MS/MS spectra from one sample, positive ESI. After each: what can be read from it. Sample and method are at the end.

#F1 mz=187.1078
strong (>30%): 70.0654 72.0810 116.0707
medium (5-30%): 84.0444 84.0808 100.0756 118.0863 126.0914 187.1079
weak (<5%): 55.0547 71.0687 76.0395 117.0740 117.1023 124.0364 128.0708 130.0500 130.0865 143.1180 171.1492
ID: Likely formula C8H14N2O3 ([M+H]+, ion C8H15N2O3+). Estimated probability 0.95. Retention 16 s.
Possible structures for C8H14N2O3 [M+H]+ (probability): 47% Alanyl-proline, CC(N)C(=O)N1CCCC1C(=O)O; 4% 1-[2-(methylamino)acetyl]pyrrolidine-2-carboxylic acid, CNCC(=O)N1CCCC1C(=O)O; 49% something else
Peaks: 70.0654 C4H8N+ (C4H7NO3 lost); 72.0810 C4H10N+ (C4H5NO3 lost); 84.0444 C4H6NO+ (C4H9NO2 lost); 84.0808 C5H10N+ (C3H5NO3 lost); 100.0756 C5H10NO+ (C3H5NO2 lost); 116.0707 C5H10NO2+ (C3H5NO lost); 118.0863 C5H12NO2+ (C3H3NO lost); 126.0914 C7H12NO+ (CH3NO2 lost); 187.1079 C8H15N2O3+ precursor

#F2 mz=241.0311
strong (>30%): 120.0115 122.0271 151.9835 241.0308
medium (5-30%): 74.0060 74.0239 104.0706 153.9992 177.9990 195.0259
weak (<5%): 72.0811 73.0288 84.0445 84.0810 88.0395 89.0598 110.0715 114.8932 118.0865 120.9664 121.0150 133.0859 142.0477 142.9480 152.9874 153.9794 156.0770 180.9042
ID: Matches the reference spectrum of Cystine. Formula C6H12N2O4S2, ion [M+H]+, structure NC(CSSCC(N)C(=O)O)C(=O)O. Retention 18 s.
Peaks: 73.0288 C3H5O2+ (C3H8N2O2S2 lost); 74.0060 C2H4NS+ (C4H9NO4S lost); 74.0239 C2H4NO2+ (C4H9NO2S2 lost); 88.0395 C3H6NO2+ (C3H7NO2S2 lost); 120.0115 C3H6NO2S+ (C3H7NO2S lost); 122.0271 C3H8NO2S+ (C3H5NO2S lost); 151.9835 C3H6NO2S2+ (C3H7NO2 lost); 153.9992 C3H8NO2S2+ (C3H5NO2 lost); 177.9990 C5H8NO2S2+ (CH5NO2 lost); 195.0259 C5H11N2O2S2+ (CH2O2 lost); 241.0308 C6H13N2O4S2+ precursor

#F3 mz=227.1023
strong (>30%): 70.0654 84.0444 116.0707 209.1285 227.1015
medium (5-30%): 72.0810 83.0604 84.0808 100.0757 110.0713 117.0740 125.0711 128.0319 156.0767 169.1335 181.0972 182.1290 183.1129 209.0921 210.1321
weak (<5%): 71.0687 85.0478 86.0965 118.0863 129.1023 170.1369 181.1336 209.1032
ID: The ion is C10H15N2O4+. Class: Carboxylic acids and derivatives. Estimated probability 1.00. Retention 20 s.
Peaks: 70.0654 C4H8N+ (C6H7NO4 lost); 72.0810 C4H10N+ (C6H5NO4 lost); 83.0604 C4H7N2+ (C6H8O4 lost); 84.0444 C4H6NO+ (C6H9NO3 lost); 84.0808 C5H10N+ (C5H5NO4 lost); 100.0757 C5H10NO+ (C5H5NO3 lost); 116.0707 C5H10NO2+ (C5H5NO2 lost); 125.0711 C6H9N2O+ (C4H6O3 lost); 181.0972 C9H13N2O2+ (CH2O2 lost); 183.1129 C9H15N2O2+ (CO2 lost); 209.0921 C10H13N2O3+ (H2O lost); 227.1015 C10H15N2O4+ precursor

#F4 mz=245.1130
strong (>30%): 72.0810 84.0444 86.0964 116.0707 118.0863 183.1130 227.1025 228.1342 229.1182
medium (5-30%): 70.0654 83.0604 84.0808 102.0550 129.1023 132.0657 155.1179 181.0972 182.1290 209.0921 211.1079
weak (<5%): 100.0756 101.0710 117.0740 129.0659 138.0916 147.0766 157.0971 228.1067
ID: Likely formula C10H16N2O5 ([M+H]+, ion C10H17N2O5+). Estimated probability 0.98. Retention 21 s.
Possible structures for C10H16N2O5 [M+H]+ (probability): 10% Glu-Pro, NC(CCC(=O)O)C(=O)N1CCCC1C(=O)O; 90% something else
Peaks: 70.0654 C4H8N+ (C6H9NO5 lost); 72.0810 C4H10N+ (C6H7NO5 lost); 83.0604 C4H7N2+ (C6H10O5 lost); 84.0444 C4H6NO+ (C6H11NO4 lost); 84.0808 C5H10N+ (C5H7NO5 lost); 86.0964 C5H12N+ (C5H5NO5 lost); 101.0710 C4H9N2O+ (C6H8O4 lost); 102.0550 C4H8NO2+ (C6H9NO3 lost); 116.0707 C5H10NO2+ (C5H7NO3 lost); 118.0863 C5H12NO2+ (C5H5NO3 lost); 129.1023 C6H13N2O+ (C4H4O4 lost); 132.0657 C5H10NO3+ (C5H7NO2 lost); 138.0916 C8H12NO+ (C2H5NO4 lost); 155.1179 C8H15N2O+ (C2H2O4 lost); 181.0972 C9H13N2O2+ (CH2O2 + H2O lost); 183.1130 C9H15N2O2+ (CH2O3 lost); 209.0921 C10H13N2O3+ (2 H2O lost); 227.1025 C10H15N2O4+ (H2O lost)

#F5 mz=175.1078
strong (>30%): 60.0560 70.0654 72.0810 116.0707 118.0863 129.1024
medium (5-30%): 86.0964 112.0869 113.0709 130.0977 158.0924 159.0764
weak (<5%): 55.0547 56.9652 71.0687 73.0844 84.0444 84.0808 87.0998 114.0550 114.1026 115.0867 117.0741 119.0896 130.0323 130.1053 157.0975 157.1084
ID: Likely formula C7H14N2O3 ([M+H]+, ion C7H15N2O3+). Estimated probability 0.99. Retention 22 s.
Possible structures for C7H14N2O3 [M+H]+ (probability): 50% Gly-Val, CC(C)C(NC(=O)CN)C(=O)O; 50% something else
Peaks: 70.0654 C4H8N+ (C3H7NO3 lost); 72.0810 C4H10N+ (C3H5NO3 lost); 86.0964 C5H12N+ (C2H3NO3 lost); 113.0709 C5H9N2O+ (C2H6O2 lost); 116.0707 C5H10NO2+ (C2H5NO lost); 118.0863 C5H12NO2+ (C2H3NO lost); 129.1024 C6H13N2O+ (CH2O2 lost); 159.0764 C6H11N2O3+ (CH4 lost)

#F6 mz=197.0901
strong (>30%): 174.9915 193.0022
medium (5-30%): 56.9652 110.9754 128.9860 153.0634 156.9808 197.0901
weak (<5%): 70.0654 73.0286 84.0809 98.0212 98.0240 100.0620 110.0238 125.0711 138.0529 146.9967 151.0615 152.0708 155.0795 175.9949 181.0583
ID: No confident match or formula. Retention 22 s.

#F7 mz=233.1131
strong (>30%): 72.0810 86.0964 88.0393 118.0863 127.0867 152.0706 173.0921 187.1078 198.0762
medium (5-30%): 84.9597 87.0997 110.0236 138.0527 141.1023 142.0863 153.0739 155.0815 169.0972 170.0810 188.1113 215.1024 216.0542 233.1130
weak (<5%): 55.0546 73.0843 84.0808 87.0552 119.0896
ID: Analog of aspartylleucine (CC(C)CC(NC(=O)C(N)CC(=O)O)C(=O)O); mass difference -14.0157, -CH2. Likely C9H16N2O5, observed as [M+H]+. Suggests one CH2 fewer (demethylated form or lower homolog). Treat the relationship as a lead only. Retention 22 s.
Peaks: 55.0546 C4H7+ (C5H10N2O5 lost); 72.0810 C4H10N+ (C5H7NO5 lost); 84.0808 C5H10N+ (C4H7NO5 lost); 86.0964 C5H12N+ (C4H5NO5 lost); 87.0552 C3H7N2O+ (C6H10O4 lost); 88.0393 C3H6NO2+ (C6H11NO3 lost); 110.0236 C5H4NO2+ (C4H13NO3 lost); 118.0863 C5H12NO2+ (C4H5NO3 lost); 127.0867 C6H11N2O+ (C3H6O4 lost); 141.1023 C7H13N2O+ (C2H4O4 lost); 142.0863 C7H12NO2+ (C2H5NO3 lost); 152.0706 C8H10NO2+ (CH7NO3 lost); 155.0815 C7H11N2O2+ (C2H6O3 lost); 169.0972 C8H13N2O2+ (CH2O2 + H2O lost); 170.0810 C8H12NO3+ (CH5NO2 lost); 173.0921 C7H13N2O3+ (C2H4O2 lost); 187.1078 C8H15N2O3+ (CH2O2 lost); 198.0762 C9H12NO4+ (H2O + NH3 lost); 215.1024 C9H15N2O4+ (H2O lost); 233.1130 C9H17N2O5+ precursor

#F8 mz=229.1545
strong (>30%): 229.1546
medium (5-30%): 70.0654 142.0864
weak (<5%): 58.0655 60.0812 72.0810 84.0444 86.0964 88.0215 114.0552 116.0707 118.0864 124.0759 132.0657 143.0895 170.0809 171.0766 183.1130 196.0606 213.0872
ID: The ion is C11H21N2O3+. Estimated probability 0.99. Retention 23 s.
Peaks: 58.0655 C3H8N+ (C8H13NO3 lost); 60.0812 C3H10N+ (C8H11NO3 lost); 70.0654 C4H8N+ (C7H13NO3 lost); 72.0810 C4H10N+ (C7H11NO3 lost); 84.0444 C4H6NO+ (C7H15NO2 lost); 86.0964 C5H12N+ (C6H9NO3 lost); 114.0552 C5H8NO2+ (C6H13NO lost); 116.0707 C5H10NO2+ (C6H11NO lost); 118.0864 C5H12NO2+ (C6H9NO lost); 124.0759 C7H10NO+ (C4H11NO2 lost); 132.0657 C5H10NO3+ (C6H11N lost); 142.0864 C7H12NO2+ (C4H9NO lost); 170.0809 C8H12NO3+ (C3H9N lost); 171.0766 C7H11N2O3+ (C4H10 lost); 183.1130 C9H15N2O2+ (C2H6O lost); 229.1546 C11H21N2O3+ precursor

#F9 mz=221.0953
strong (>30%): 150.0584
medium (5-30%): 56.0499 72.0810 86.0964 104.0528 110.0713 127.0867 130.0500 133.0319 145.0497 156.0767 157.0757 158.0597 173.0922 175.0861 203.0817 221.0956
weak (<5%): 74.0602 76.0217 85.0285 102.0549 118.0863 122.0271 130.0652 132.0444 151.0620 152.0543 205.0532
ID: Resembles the [M+H]+ spectrum of Glycyl-dl-methionine (CSCCC(NC(=O)CN)C(=O)O, m/z 207.0798); the precursor differs by +CH2. Formula C8H16N2O3S, [M+H]+. Treat the relationship as a lead only. Retention 24 s.
Peaks: 56.0499 C3H6N+ (C5H11NO3S lost); 72.0810 C4H10N+ (C4H7NO3S lost); 74.0602 C3H8NO+ (C5H9NO2S lost); 86.0964 C5H12N+ (C3H5NO3S lost); 102.0549 C4H8NO2+ (C4H9NOS lost); 104.0528 C4H10NS+ (C4H7NO3 lost); 127.0867 C6H11N2O+ (C2H6O2S lost); 130.0500 C5H8NO3+ (C3H9NS lost); 133.0319 C5H9O2S+ (C3H8N2O lost); 150.0584 C5H12NO2S+ (C3H5NO lost); 173.0922 C7H13N2O3+ (CH4S lost); 221.0956 C8H17N2O3S+ precursor

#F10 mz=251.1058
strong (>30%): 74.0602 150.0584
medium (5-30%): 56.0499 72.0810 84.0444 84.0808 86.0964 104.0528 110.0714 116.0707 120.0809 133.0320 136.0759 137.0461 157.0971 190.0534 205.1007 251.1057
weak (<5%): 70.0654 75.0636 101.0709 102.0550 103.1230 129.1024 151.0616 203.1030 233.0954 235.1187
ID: Tentative: Thr-Met (C9H18N2O4S, [M+H]+), CSCCC(NC(=O)C(N)C(C)O)C(=O)O, or a close isomer. Retention 24 s.
Peaks: 56.0499 C3H6N+ (C6H13NO4S lost); 70.0654 C4H8N+ (C5H11NO4S lost); 72.0810 C4H10N+ (C5H9NO4S lost); 74.0602 C3H8NO+ (C6H11NO3S lost); 84.0444 C4H6NO+ (C5H13NO3S lost); 84.0808 C5H10N+ (C4H9NO4S lost); 86.0964 C5H12N+ (C4H7NO4S lost); 101.0709 C4H9N2O+ (C5H10O3S lost); 102.0550 C4H8NO2+ (C5H11NO2S lost); 104.0528 C4H10NS+ (C5H9NO4 lost); 129.1024 C6H13N2O+ (C3H6O3S lost); 133.0320 C5H9O2S+ (C4H10N2O2 lost); 136.0759 C8H10NO+ (CH9NO3S lost); 150.0584 C5H12NO2S+ (C4H7NO2 lost); 157.0971 C7H13N2O2+ (C2H6O2S lost); 190.0534 C7H12NO3S+ (C2H7NO lost); 203.1030 C8H15N2O4+ (CH4S lost); 205.1007 C8H17N2O2S+ (CH2O2 lost); 233.0954 C9H17N2O3S+ (H2O lost); 251.1057 C9H19N2O4S+ precursor

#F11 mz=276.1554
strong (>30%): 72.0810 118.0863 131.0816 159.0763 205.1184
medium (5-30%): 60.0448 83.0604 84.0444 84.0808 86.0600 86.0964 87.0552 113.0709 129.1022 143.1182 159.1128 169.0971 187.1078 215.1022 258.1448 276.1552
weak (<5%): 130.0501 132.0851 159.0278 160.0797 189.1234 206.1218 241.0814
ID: Likely formula C11H21N3O5 ([M+H]+, ion C11H22N3O5+). Estimated probability 0.99. Retention 25 s.
Possible structures for C11H21N3O5 [M+H]+ (probability): 41% Ser-Ala-Val, CC(NC(=O)C(N)CO)C(=O)NC(C(=O)O)C(C)C; 3% Ala-Ser-Val, CC(N)C(=O)NC(CO)C(=O)NC(C(=O)O)C(C)C; 56% something else
Peaks: 60.0448 C2H6NO+; 72.0810 C4H10N+; 83.0604 C4H7N2+ (C7H15NO5 lost); 84.0444 C4H6NO+ (C7H16N2O4 lost); 84.0808 C5H10N+ (C6H12N2O5 lost); 86.0600 C4H8NO+ (C7H14N2O4 lost); 86.0964 C5H12N+ (C6H10N2O5 lost); 87.0552 C3H7N2O+ (C8H15NO4 lost); 113.0709 C5H9N2O+ (C6H13NO4 lost); 118.0863 C5H12NO2+ (C6H10N2O3 lost); 129.1022 C6H13N2O+ (C5H9NO4 lost); 130.0501 C5H8NO3+ (C6H14N2O2 lost); 131.0816 C5H11N2O2+ (C6H11NO3 lost); 143.1182 C7H15N2O+ (C4H7NO4 lost); 159.0763 C6H11N2O3+ (C5H11NO2 lost); 159.1128 C7H15N2O2+ (C4H7NO3 lost); 169.0971 C8H13N2O2+ (C3H9NO3 lost); 187.1078 C8H15N2O3+ (C3H7NO2 lost); 189.1234 C8H17N2O3+ (C3H5NO2 lost); 205.1184 C8H17N2O4+ (C3H5NO lost); 215.1022 C9H15N2O4+ (C2H7NO lost); 258.1448 C11H20N3O4+ (H2O lost); 276.1552 C11H22N3O5+ precursor

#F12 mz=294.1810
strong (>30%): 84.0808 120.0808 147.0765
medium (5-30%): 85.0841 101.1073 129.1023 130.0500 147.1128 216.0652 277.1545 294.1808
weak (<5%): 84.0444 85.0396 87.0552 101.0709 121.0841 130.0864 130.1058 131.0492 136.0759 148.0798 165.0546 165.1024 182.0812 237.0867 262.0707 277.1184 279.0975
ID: Likely formula C15H23N3O3 ([M+H]+, ion C15H24N3O3+). Estimated probability 0.97. Retention 27 s.
Possible structures for C15H23N3O3 [M+H]+ (probability): 47% Lysylphenylalanine, NCCCCC(N)C(=O)NC(Cc1ccccc1)C(=O)O; 11% phenylalanyllysine, NCCCCC(NC(=O)C(N)Cc1ccccc1)C(=O)O; 42% something else
Peaks: 84.0808 C5H10N+; 85.0396 C3H5N2O+; 87.0552 C3H7N2O+; 101.1073 C5H13N2+ (C10H11NO3 lost); 120.0808 C8H10N+ (C7H14N2O3 lost); 129.1023 C6H13N2O+ (C9H11NO2 lost); 130.0500 C5H8NO3+ (C10H16N2 lost); 147.0765 C5H11N2O3+ (C10H13N lost); 147.1128 C6H15N2O2+ (C9H9NO lost); 165.0546 C9H9O3+ (C6H15N3 lost); 277.1545 C15H21N2O3+ (NH3 lost); 294.1808 C15H24N3O3+ precursor

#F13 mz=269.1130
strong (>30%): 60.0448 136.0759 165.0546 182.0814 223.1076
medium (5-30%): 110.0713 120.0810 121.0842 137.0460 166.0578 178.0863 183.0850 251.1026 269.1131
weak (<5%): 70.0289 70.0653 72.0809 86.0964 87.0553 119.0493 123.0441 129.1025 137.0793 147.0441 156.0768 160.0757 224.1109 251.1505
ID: [M+H]+ of Ser-Tyr (C12H16N2O5); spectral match. NC(CO)C(=O)NC(Cc1ccc(O)cc1)C(=O)O. Retention 27 s.
Peaks: 60.0448 C2H6NO+; 87.0553 C3H7N2O+ (C9H10O4 lost); 119.0493 C8H7O+ (C4H10N2O4 lost); 123.0441 C7H7O2+ (C5H10N2O3 lost); 136.0759 C8H10NO+ tyrosine immonium; 147.0441 C9H7O2+ (C3H10N2O3 lost); 160.0757 C10H10NO+ (C2H7NO4 lost); 165.0546 C9H9O3+ (C3H8N2O2 lost); 178.0863 C10H12NO2+ (C2H5NO3 lost); 182.0814 C9H12NO3+ (C3H5NO2 lost); 223.1076 C11H15N2O3+ (CH2O2 lost); 251.1026 C12H15N2O4+ (H2O lost); 269.1131 C12H17N2O5+ precursor

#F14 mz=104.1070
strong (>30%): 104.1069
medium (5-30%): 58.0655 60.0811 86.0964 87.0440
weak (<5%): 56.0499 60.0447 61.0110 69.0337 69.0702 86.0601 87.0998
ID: The ion is C5H14NO+. May be an in-source fragment. Estimated probability 1.00. Retention 28 s.
Peaks: 56.0499 C3H6N+ (C2H8O lost); 58.0655 C3H8N+ (C2H6O lost); 60.0811 C3H10N+ (C2H4O lost); 69.0702 C5H9+ (H2O + NH3 lost); 86.0964 C5H12N+ (H2O lost); 104.1069 C5H14NO+ precursor

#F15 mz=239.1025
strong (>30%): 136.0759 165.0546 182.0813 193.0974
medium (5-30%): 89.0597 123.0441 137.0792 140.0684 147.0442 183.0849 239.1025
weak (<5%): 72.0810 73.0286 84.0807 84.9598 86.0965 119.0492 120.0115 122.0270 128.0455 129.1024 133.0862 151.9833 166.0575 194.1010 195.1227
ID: [M+H]+, C11H14N2O4, C(c1ccc(O)cc1)C(NC(=O)CN)C(=O)O, Gly-Tyr [level 2] Stereochemistry is not determined. Retention 28 s.
Peaks: 72.0810 C4H10N+ (C7H5NO4 lost); 84.0807 C5H10N+ (C6H5NO4 lost); 86.0965 C5H12N+ (C6H3NO4 lost); 119.0492 C8H7O+ (C3H8N2O3 lost); 123.0441 C7H7O2+ (C4H8N2O2 lost); 136.0759 C8H10NO+ tyrosine immonium; 147.0442 C9H7O2+ (C2H8N2O2 lost); 165.0546 C9H9O3+ (C2H6N2O lost); 182.0813 C9H12NO3+ (C2H3NO lost); 193.0974 C10H13N2O2+ (CH2O2 lost); 239.1025 C11H15N2O4+ precursor

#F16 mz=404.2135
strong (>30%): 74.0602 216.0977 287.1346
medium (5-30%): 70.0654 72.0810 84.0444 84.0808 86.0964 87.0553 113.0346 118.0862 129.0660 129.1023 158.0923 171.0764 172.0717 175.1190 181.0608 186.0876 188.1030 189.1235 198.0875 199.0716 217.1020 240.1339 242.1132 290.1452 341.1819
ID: Likely formula C16H29N5O7 ([M+H]+, ion C16H30N5O7+). Estimated probability 0.99. Retention 29 s.
Possible structures for C16H29N5O7 [M+H]+ (probability): 20% CC(NC(=O)C(CC(N)=O)NC(=O)C(N)C(C)O)C(=O)NC(C(=O)O)C(C)C (in silico); 80% something else
Peaks: 70.0654 C4H8N+; 72.0810 C4H10N+; 74.0602 C3H8NO+; 84.0444 C4H6NO+; 84.0808 C5H10N+; 86.0964 C5H12N+; 87.0553 C3H7N2O+; 113.0346 C4H5N2O2+; 118.0862 C5H12NO2+; 129.0660 C5H9N2O2+; 129.1023 C6H13N2O+; 158.0923 C6H12N3O2+; 171.0764 C7H11N2O3+; 172.0717 C6H10N3O3+; 175.1190 C6H15N4O2+; 181.0608 C8H9N2O3+; 186.0876 C7H12N3O3+; 188.1030 C7H14N3O3+; 189.1235 C8H17N2O3+; 198.0875 C8H12N3O3+; 199.0716 C8H11N2O4+; 216.0977 C8H14N3O4+ (C8H16N2O3 lost); 240.1339 C11H18N3O3+ (C5H12N2O4 lost); 242.1132 C10H16N3O4+ (C6H14N2O3 lost); 287.1346 C11H19N4O5+ (C5H11NO2 lost); 290.1452 C10H20N5O5+ (C6H10O2 lost); 341.1819 C15H25N4O5+ (CH5NO2 lost)

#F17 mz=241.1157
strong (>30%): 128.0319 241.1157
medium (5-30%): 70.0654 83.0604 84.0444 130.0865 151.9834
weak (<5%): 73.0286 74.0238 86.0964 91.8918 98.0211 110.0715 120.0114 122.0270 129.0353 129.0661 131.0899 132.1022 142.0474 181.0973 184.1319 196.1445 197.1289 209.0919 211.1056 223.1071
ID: Likely formula C9H18N2O4 ([M+Na]+, ion C9H18N2NaO4+). Estimated probability 0.95. Retention 31 s.
Peaks: 70.0654 C4H8N+ (C5H10NNaO4 lost); 83.0604 C4H7N2+ (C5H11NaO4 lost); 84.0444 C4H6NO+ (C5H12NNaO3 lost); 128.0319 C3H7NNaO3+ (C6H11NO lost); 130.0865 C6H12NO2+ (C3H6NNaO2 lost); 241.1157 C9H18N2NaO4+ precursor

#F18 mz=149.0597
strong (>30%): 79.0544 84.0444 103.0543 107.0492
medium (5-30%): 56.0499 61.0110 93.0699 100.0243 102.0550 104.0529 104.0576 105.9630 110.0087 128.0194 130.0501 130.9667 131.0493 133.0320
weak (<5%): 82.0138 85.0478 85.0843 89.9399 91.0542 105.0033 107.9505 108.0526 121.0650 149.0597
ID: Likely formula C9H8O2 ([M+H]+, ion C9H9O2+). Estimated probability 0.98. Retention 33 s.
Peaks: 79.0544 C6H7+ (C3H2O2 lost); 93.0699 C7H9+ (C2O2 lost); 103.0543 C8H7+ (CH2O2 lost); 107.0492 C7H7O+ (C2H2O lost); 121.0650 C8H9O+ (CO lost); 131.0493 C9H7O+ (H2O lost); 149.0597 C9H9O2+ precursor

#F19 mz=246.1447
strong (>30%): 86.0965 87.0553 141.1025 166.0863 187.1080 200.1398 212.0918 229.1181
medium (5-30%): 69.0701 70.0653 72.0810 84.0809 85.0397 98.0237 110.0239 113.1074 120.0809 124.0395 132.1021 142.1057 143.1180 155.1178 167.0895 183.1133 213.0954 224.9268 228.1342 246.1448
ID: Likely formula C10H19N3O4 ([M+H]+, ion C10H20N3O4+). Estimated probability 0.97. Retention 33 s.
Possible structures for C10H19N3O4 [M+H]+ (probability): 18% Asparaginyl-Isoleucine, CCC(C)C(NC(=O)C(N)CC(N)=O)C(=O)O; 4% Asn-Leu, CC(C)CC(NC(=O)C(N)CC(N)=O)C(=O)O; 78% something else
Peaks: 69.0701 C5H9+ (C5H11N3O4 lost); 70.0653 C4H8N+ (C6H12N2O4 lost); 72.0810 C4H10N+ (C6H10N2O4 lost); 84.0809 C5H10N+ (C5H10N2O4 lost); 85.0397 C3H5N2O+ (C7H15NO3 lost); 86.0965 C5H12N+ (C5H8N2O4 lost); 87.0553 C3H7N2O+ (C7H13NO3 lost); 98.0237 C4H4NO2+ (C6H16N2O2 lost); 110.0239 C5H4NO2+ (C5H16N2O2 lost); 113.1074 C6H13N2+ (C4H7NO4 lost); 120.0809 C8H10N+ (C2H10N2O4 lost); 124.0395 C6H6NO2+ (C4H14N2O2 lost); 132.1021 C6H14NO2+ (C4H6N2O2 lost); 141.1025 C7H13N2O+ (C3H7NO3 lost); 143.1180 C7H15N2O+ (C3H5NO3 lost); 155.1178 C8H15N2O+ (C2H5NO3 lost); 166.0863 C9H12NO2+ (CH8N2O2 lost); 183.1133 C9H15N2O2+ (CH5NO2 lost); 187.1080 C8H15N2O3+ (C2H5NO lost); 200.1398 C9H18N3O2+ (CH2O2 lost); 228.1342 C10H18N3O3+ (H2O lost); 229.1181 C10H17N2O4+ (NH3 lost); 246.1448 C10H20N3O4+ precursor

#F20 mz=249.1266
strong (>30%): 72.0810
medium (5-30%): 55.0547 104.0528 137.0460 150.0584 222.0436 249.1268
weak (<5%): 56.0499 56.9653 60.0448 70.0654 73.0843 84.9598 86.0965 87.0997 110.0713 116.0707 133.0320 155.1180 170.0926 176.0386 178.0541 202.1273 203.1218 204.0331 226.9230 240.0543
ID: [M+H]+ of C10H20N2O3S; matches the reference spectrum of CSCCC(NC(=O)C(N)C(C)C)C(=O)O. Retention 35 s.
Peaks: 55.0547 C4H7+ (C6H14N2O3S lost); 56.0499 C3H6N+ (C7H15NO3S lost); 70.0654 C4H8N+ (C6H13NO3S lost); 72.0810 C4H10N+ valine immonium; 86.0965 C5H12N+ (C5H9NO3S lost); 104.0528 C4H10NS+ (C6H11NO3 lost); 133.0320 C5H9O2S+ (C5H12N2O lost); 150.0584 C5H12NO2S+ (C5H9NO lost); 155.1180 C8H15N2O+ (C2H6O2S lost); 203.1218 C9H19N2OS+ (CH2O2 lost); 249.1268 C10H21N2O3S+ precursor

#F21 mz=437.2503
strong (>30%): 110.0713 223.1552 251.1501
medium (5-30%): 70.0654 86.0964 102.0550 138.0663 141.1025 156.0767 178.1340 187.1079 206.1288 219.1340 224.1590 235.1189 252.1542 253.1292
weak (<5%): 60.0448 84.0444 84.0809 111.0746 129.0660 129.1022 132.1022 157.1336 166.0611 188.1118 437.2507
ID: Likely formula C20H32N6O5 ([M+H]+, ion C20H33N6O5+). Class: Polypeptides. Estimated probability 0.96. Retention 35 s.
Possible structures for C20H32N6O5 [M+H]+ (probability): 9% CCC(C)C(NC(=O)C(N)Cc1cnc[nH]1)C(=O)N1CCCC1C(=O)NC(C)C(=O)O (in silico); 4% CC(C)CC(NC(=O)C(N)Cc1cnc[nH]1)C(=O)N1CCCC1C(=O)NC(C)C(=O)O (in silico); 87% something else
Peaks: 60.0448 C2H6NO+; 70.0654 C4H8N+; 86.0964 C5H12N+; 102.0550 C4H8NO2+; 110.0713 C5H8N3+; 129.0660 C5H9N2O2+; 132.1022 C6H14NO2+; 138.0663 C6H8N3O+; 141.1025 C7H13N2O+; 156.0767 C6H10N3O2+; 178.1340 C10H16N3+; 187.1079 C8H15N2O3+; 206.1288 C11H16N3O+; 219.1340 C9H19N2O4+; 223.1552 C11H19N4O+; 235.1189 C11H15N4O2+; 251.1501 C12H19N4O2+ (C8H14N2O3 lost); 253.1292 C11H17N4O3+ (C9H16N2O2 lost); 437.2507 C20H33N6O5+ precursor

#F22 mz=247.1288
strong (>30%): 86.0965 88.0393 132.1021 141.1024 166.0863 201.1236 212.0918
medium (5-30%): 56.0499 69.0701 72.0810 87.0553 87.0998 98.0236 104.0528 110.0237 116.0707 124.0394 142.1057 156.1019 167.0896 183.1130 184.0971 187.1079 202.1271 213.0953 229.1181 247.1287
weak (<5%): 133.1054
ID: aspartylleucine, C10H18N2O5, [M+H]+, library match (level 2). SMILES CC(C)CC(NC(=O)C(N)CC(=O)O)C(=O)O A positional isomer or stereoisomer could give the same spectrum. Retention 37 s.
Peaks: 56.0499 C3H6N+ (C7H13NO5 lost); 69.0701 C5H9+ (C5H10N2O5 lost); 72.0810 C4H10N+ (C6H9NO5 lost); 86.0965 C5H12N+ (C5H7NO5 lost); 87.0553 C3H7N2O+ (C7H12O4 lost); 88.0393 C3H6NO2+ (C7H13NO3 lost); 98.0236 C4H4NO2+ (C6H15NO3 lost); 110.0237 C5H4NO2+ (C5H15NO3 lost); 116.0707 C5H10NO2+ (C5H9NO3 lost); 124.0394 C6H6NO2+ (C4H13NO3 lost); 132.1021 C6H14NO2+ (C4H5NO3 lost); 141.1024 C7H13N2O+ (C3H6O4 lost); 156.1019 C8H14NO2+ (C2H5NO3 lost); 166.0863 C9H12NO2+ (CH7NO3 lost); 183.1130 C9H15N2O2+ (CH2O2 + H2O lost); 184.0971 C9H14NO3+ (CH5NO2 lost); 187.1079 C8H15N2O3+ (C2H4O2 lost); 201.1236 C9H17N2O3+ (CH2O2 lost); 212.0918 C10H14NO4+ (H2O + NH3 lost); 229.1181 C10H17N2O4+ (H2O lost); 247.1287 C10H19N2O5+ precursor

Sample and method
Organism or sample type: Homo sapiens
Acquired on: Q Exactive
Study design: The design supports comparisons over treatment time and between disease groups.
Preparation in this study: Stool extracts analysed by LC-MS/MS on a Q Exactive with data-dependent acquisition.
Time: week 0
Material: feces
Clinical group: Crohn's disease
Dataset: Untargeted Metabolomics Samples UCSD
Tags: untargeted metabolomics, LCMS
